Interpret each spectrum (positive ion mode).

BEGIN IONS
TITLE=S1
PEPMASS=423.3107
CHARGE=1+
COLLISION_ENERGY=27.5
55.055 5 C4H7+
67.055 19 C5H7+
69.071 9 C5H9+
79.055 7 C6H7+
81.071 16 C6H9+
83.086 5 C6H11+
91.055 6 C7H7+
93.070 12 C7H9+
95.086 13 C7H11+
105.070 7 C8H9+
107.086 11 C8H11+
109.065 10 C7H9O+
109.102 11 C8H13+
119.086 8 C9H11+
121.101 7 C9H13+
123.081 39 C8H11O+
131.086 3 C10H11+
133.102 5 C10H13+
135.081 8 C9H11O+
135.117 3 C10H15+
145.101 4 C11H13+
147.117 3 C11H15+
149.097 4 C10H13O+
149.133 4 C11H17+
159.117 4 C12H15+
161.133 3 C12H17+
177.127 4 C12H17O+
179.143 23 C12H19O+
271.061 4
273.040 9
275.200 5
303.051 4
303.267 4
331.263 29 C22H35O2+ (C3H8O3 lost)
367.247 3 C21H35O5+ (C4H8 lost)
423.312 100 precursor
END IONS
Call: Ion C25H43O5+, likely [M+H]+ of C25H42O5; structure open. Confidence 0.81.
Candidates for C25H42O5 [M+H]+, with the chance of each: CCCCCc1oc(C=CCCCCCCCCC(=O)OCC(O)CO)c(C)c1C (in silico) (0.16) | not listed (0.84)

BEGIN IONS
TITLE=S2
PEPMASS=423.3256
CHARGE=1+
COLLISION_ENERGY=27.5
55.055 12 C4H7+
67.055 37 C5H7+
69.071 18 C5H9+
79.055 16 C6H7+
81.071 44 C6H9+
91.055 17 C7H7+
93.071 29 C7H9+
95.086 55 C7H11+
105.070 32 C8H9+
107.086 38 C8H11+
109.102 35 C8H13+
119.086 60 C9H11+
121.101 28 C9H13+
131.086 25 C10H11+
133.101 32 C10H13+
135.117 13 C10H15+
145.101 46 C11H13+
147.117 20 C11H15+
149.133 17 C11H17+
159.117 28 C12H15+
161.133 24 C12H17+
163.148 24 C12H19+
173.132 34 C13H17+
175.148 36 C13H19+
177.164 14 C13H21+
187.148 36 C14H19+
189.164 47 C14H21+
201.164 52 C15H21+
203.180 22 C15H23+
215.180 16 C16H23+
229.195 13 C17H25+
271.060 13
273.039 18
285.185 11 C19H25O2+
377.320 29 C28H41+ (CH2O2 lost)
423.325 100 precursor
END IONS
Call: Ion formula C29H43O2+; adduct and structure open. Likely class: Prenol lipids. Confidence 1.00.

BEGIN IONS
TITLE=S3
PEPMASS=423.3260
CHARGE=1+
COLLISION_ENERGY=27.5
67.055 21 C5H7+
79.055 15 C6H7+
81.071 31 C6H9+
91.055 17 C7H7+
93.071 29 C7H9+
95.086 37 C7H11+
105.070 33 C8H9+
107.086 39 C8H11+
109.102 22 C8H13+
119.086 47 C9H11+
121.101 27 C9H13+
131.086 25 C10H11+
133.101 25 C10H13+
135.117 15 C10H15+
143.086 14 C11H11+
145.101 36 C11H13+
147.117 29 C11H15+
149.133 14 C11H17+
157.101 20 C12H13+
159.117 27 C12H15+
161.132 18 C12H17+
169.101 10 C13H13+
171.117 22 C13H15+
173.133 25 C13H17+
175.148 13 C13H19+
183.117 12 C14H15+
185.133 17 C14H17+
187.148 33 C14H19+
197.132 10 C15H17+
199.148 18 C15H19+
201.164 19 C15H21+
213.164 38 C16H21+
227.180 12 C17H23+
273.039 12
405.315 34 C29H41O+ (H2O lost)
423.326 100 precursor
END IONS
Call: Ion formula C29H43O2+; adduct and structure open. Likely class: Prenol lipids. Confidence 1.00.

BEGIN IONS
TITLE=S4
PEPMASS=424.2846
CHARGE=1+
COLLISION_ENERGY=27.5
67.055 9 C5H7+
68.050 10 C4H6N+
70.066 21 C4H8N+
79.055 13 C6H7+
81.071 13 C6H9+
91.055 18 C7H7+
93.070 18 C7H9+
95.050 9 C6H7O+
95.086 9 C7H11+
100.076 14 C5H10NO+
105.070 30 C8H9+
107.086 14 C8H11+
114.055 9 C5H8NO2+
117.070 9 C9H9+
119.086 28 C9H11+
121.101 8 C9H13+
128.071 16 C6H10NO2+
131.086 19 C10H11+
133.101 12 C10H13+
142.087 7 C7H12NO2+
143.086 13 C11H11+
145.101 20 C11H13+
147.117 7 C11H15+
148.112 9 C10H14N+
154.086 28 C8H12NO2+
157.101 12 C12H13+
159.117 7 C12H15+
168.102 9 C9H14NO2+
169.101 7 C13H13+
171.117 7 C13H15+
173.133 11 C13H17+
194.118 17 C11H16NO2+
314.210 11
332.222 94 C20H30NO3+ (C7H8 lost)
406.275 15 C27H36NO2+ (H2O lost)
424.286 100 precursor
END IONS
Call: Ion formula C27H38NO3+; adduct and structure open. Confidence 0.99.

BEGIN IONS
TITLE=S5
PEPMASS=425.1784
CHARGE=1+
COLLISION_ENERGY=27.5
81.071 5 C6H9+
95.086 2
101.009 2
119.019 2
161.029 2
187.008 2
227.052 2
243.048 11 C8H12NaO7+
245.064 8 C8H14NaO7+
287.037 85 C9H12NaO9+
289.053 67 C9H14NaO9+
381.190 6 C18H30NaO7+ (CO2 lost)
425.178 100 precursor
END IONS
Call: Ion C19H30NaO9+, likely [M+Na]+ of C19H30O9; structure open. Confidence 0.97.
Candidates for C19H30O9 [M+Na]+, with the chance of each: C=CC(C)(CCC=C(C)C)OC1OC(COC(=O)CC(=O)O)C(O)C(O)C1O (0.49) | CC(C)=CCCC(C)=CCOC1OC(COC(=O)CC(=O)O)C(O)C(O)C1O (0.18) | not listed (0.33)

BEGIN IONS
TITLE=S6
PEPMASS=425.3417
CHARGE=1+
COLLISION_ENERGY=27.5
55.055 19 C4H7+
67.055 31 C5H7+
69.071 14 C5H9+
79.055 19 C6H7+
81.071 48 C6H9+
91.055 26 C7H7+
93.071 42 C7H9+
95.086 81 C7H11+
105.070 46 C8H9+
107.086 68 C8H11+
109.102 53 C8H13+
119.086 55 C9H11+
121.102 44 C9H13+
123.117 14 C9H15+
131.086 25 C10H11+
133.101 42 C10H13+
135.117 20 C10H15+
145.101 37 C11H13+
147.117 27 C11H15+
149.133 22 C11H17+
157.102 13 C12H13+
159.117 25 C12H15+
161.132 21 C12H17+
163.148 27 C12H19+
171.117 10 C13H15+
173.132 16 C13H17+
175.149 24 C13H19+
185.133 10 C14H17+
187.148 39 C14H19+
189.164 35 C14H21+
201.164 30 C15H21+
203.179 21 C15H23+
215.180 20 C16H23+
229.196 18 C17H25+
407.331 33 C29H43O+ (H2O lost)
425.341 100 precursor
END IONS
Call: Ion formula C29H45O2+; adduct and structure open. Confidence 1.00.

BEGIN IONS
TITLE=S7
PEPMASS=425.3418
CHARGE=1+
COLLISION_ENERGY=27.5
55.055 20 C4H7+
67.055 35 C5H7+
69.071 18 C5H9+
79.055 29 C6H7+
81.071 59 C6H9+
91.055 35 C7H7+
93.071 76 C7H9+
95.086 72 C7H11+
105.070 84 C8H9+
107.086 86 C8H11+
109.102 49 C8H13+
119.086 97 C9H11+
121.102 47 C9H13+
123.117 16 C9H15+
131.086 45 C10H11+
133.101 66 C10H13+
135.117 35 C10H15+
145.101 46 C11H13+
147.117 100 C11H15+
149.133 47 C11H17+
157.101 18
159.117 47 C12H15+
161.133 31 C12H17+
163.148 21 C12H19+
171.117 18 C13H15+
173.133 28 C13H17+
175.149 23 C13H19+
177.164 20 C13H21+
187.148 53 C14H19+
189.164 22 C14H21+
201.164 45 C15H21+
203.180 23 C15H23+
205.159 20 C14H21O+
367.300 48
407.331 36 C29H43O+ (H2O lost)
425.341 93 precursor
END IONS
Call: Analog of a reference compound (CC(=CCCC(C)C1CCC2(C)C3=CCC4C(C)(C)C(=O)CCC4(C)C3CCC12C)C(=O)O); mass difference -30.0106, -CH2O. That gives C29H44O2 ([M+H]+). The link is tentative.

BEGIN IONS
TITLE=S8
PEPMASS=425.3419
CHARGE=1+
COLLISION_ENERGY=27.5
55.055 16 C4H7+
67.055 38 C5H7+
69.071 16 C5H9+
79.055 25 C6H7+
81.071 64 C6H9+
91.055 25 C7H7+
93.070 45 C7H9+
95.086 94 C7H11+
105.070 53 C8H9+
107.086 72 C8H11+
109.102 59 C8H13+
119.086 71 C9H11+
121.102 59 C9H13+
123.117 18 C9H15+
131.086 31 C10H11+
133.101 50 C10H13+
135.117 28 C10H15+
145.101 45 C11H13+
147.117 39 C11H15+
149.133 27 C11H17+
157.101 14 C12H13+
159.117 35 C12H15+
161.133 26 C12H17+
163.148 23 C12H19+
173.133 22 C13H17+
175.148 33 C13H19+
177.164 17 C13H21+
187.148 43 C14H19+
189.164 36 C14H21+
201.164 30 C15H21+
203.180 23 C15H23+
215.180 26 C16H23+
229.196 13 C17H25+
255.211 13 C19H27+
407.331 34 C29H43O+ (H2O lost)
425.341 100 precursor
END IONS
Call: Ion formula C29H45O2+; adduct and structure open. Likely class: Prenol lipids. Confidence 0.99.

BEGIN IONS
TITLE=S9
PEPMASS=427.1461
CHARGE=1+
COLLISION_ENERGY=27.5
83.050 5 C5H7O+
95.050 2
111.044 3
122.072 4
150.066 20 C7H8N3O+
207.088 100 C9H11N4O2+
253.093 69
381.141 2
409.136 16 C17H21N4O8+ (H2O lost)
427.146 32 precursor
END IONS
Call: Ion C17H23N4O9+; neutral C17H22N4O9, RDBE 9; structure open.

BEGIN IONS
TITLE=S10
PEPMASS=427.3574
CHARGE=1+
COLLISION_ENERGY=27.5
55.055 11 C4H7+
67.055 16 C5H7+
69.071 16 C5H9+
79.055 13 C6H7+
81.071 33 C6H9+
91.055 11 C7H7+
93.070 28 C7H9+
95.086 62 C7H11+
105.070 33 C8H9+
107.086 46 C8H11+
109.102 34 C8H13+
119.086 31 C9H11+
121.101 31 C9H13+
123.117 10 C9H15+
131.085 8
133.101 34 C10H13+
135.117 16 C10H15+
145.101 18 C11H13+
147.117 25 C11H15+
149.133 14 C11H17+
159.117 17 C12H15+
161.133 21 C12H17+
163.148 17 C12H19+
173.133 11 C13H17+
175.148 18 C13H19+
177.128 9 C12H17O+
177.164 32 C13H21+
187.148 14
189.164 37 C14H21+
191.180 68 C14H23+
201.164 23 C15H21+
203.180 100 C15H23+
213.164 8
219.174 15 C15H23O+
409.346 22 C29H45O+ (H2O lost)
427.357 31 precursor
END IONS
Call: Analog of 17(21)-Hopen-6-one (CC(C)C1=C2CCC3(C)C(CCC4C5(C)CCCC(C)(C)C5C(=O)CC43C)C2(C)CC1); mass difference +1.9793, +O -CH2. Formula C29H46O2, [M+H]+. Treat the relationship as a lead only.

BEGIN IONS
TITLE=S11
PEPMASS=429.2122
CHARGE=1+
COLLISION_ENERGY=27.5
55.055 17 C4H7+
57.034 28 C3H5O+
61.029 43 C2H5O2+
67.055 40 C5H7+
69.034 24 C4H5O+
73.029 18 C3H5O2+
79.055 36 C6H7+
81.034 97 C5H5O+
81.071 27 C6H9+
83.086 21 C6H11+
85.029 47 C4H5O2+
91.040 19 C3H7O3+
91.055 32 C7H7+
93.071 29 C7H9+
95.050 100 C6H7O+
97.029 41 C5H5O2+
105.070 26 C8H9+
107.050 22 C7H7O+
107.086 21 C8H11+
109.029 21 C6H5O2+
119.086 21 C9H11+
121.065 16 C8H9O+
123.044 53 C7H7O2+
127.039 17 C6H7O3+
163.112 26 C11H15O+
193.123 39 C12H17O2+
211.133 23 C12H19O3+
235.133 81 C14H19O3+
259.134 18
267.159 40 C15H23O4+
273.148 36
301.144 31 C18H21O4+
309.170 48 C17H25O5+
375.180 32 C21H27O6+ (3 H2O lost)
393.190 19 C21H29O7+ (2 H2O lost)
429.215 48 precursor
END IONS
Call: Ion formula C21H33O9+; adduct and structure open. Confidence 0.96.

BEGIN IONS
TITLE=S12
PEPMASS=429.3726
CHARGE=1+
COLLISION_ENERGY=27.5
55.055 3
57.071 15 C4H9+
67.055 4
69.071 4
71.086 10 C5H11+
81.071 7 C6H9+
83.086 3
85.102 7 C6H13+
91.055 3
93.070 2
95.086 6 C7H11+
105.070 2
107.086 6 C8H11+
109.101 5 C8H13+
121.102 4 C9H13+
131.085 2
135.081 4
137.096 10 C9H13O+
139.075 2
149.096 12 C10H13O+
159.117 4
163.112 22 C11H15O+
165.091 100 C10H13O2+
175.112 5 C12H15O+
177.091 11 C11H13O2+
187.112 4 C13H15O+
189.127 2
191.106 11 C12H15O2+
201.127 3
205.123 11 C13H17O2+
219.138 4 C14H19O2+
233.153 3
289.215 3
401.341 5
411.360 4
429.372 68 precursor
END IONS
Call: Ion formula C29H49O2+; adduct and structure open. Likely class: Prenol lipids. Confidence 0.99.

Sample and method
Source given for the study: Coffea arabica
Instrument: Q Exactive
Project: Reference metabolome of Coffea arabica, several tissues, redundant spectra removed
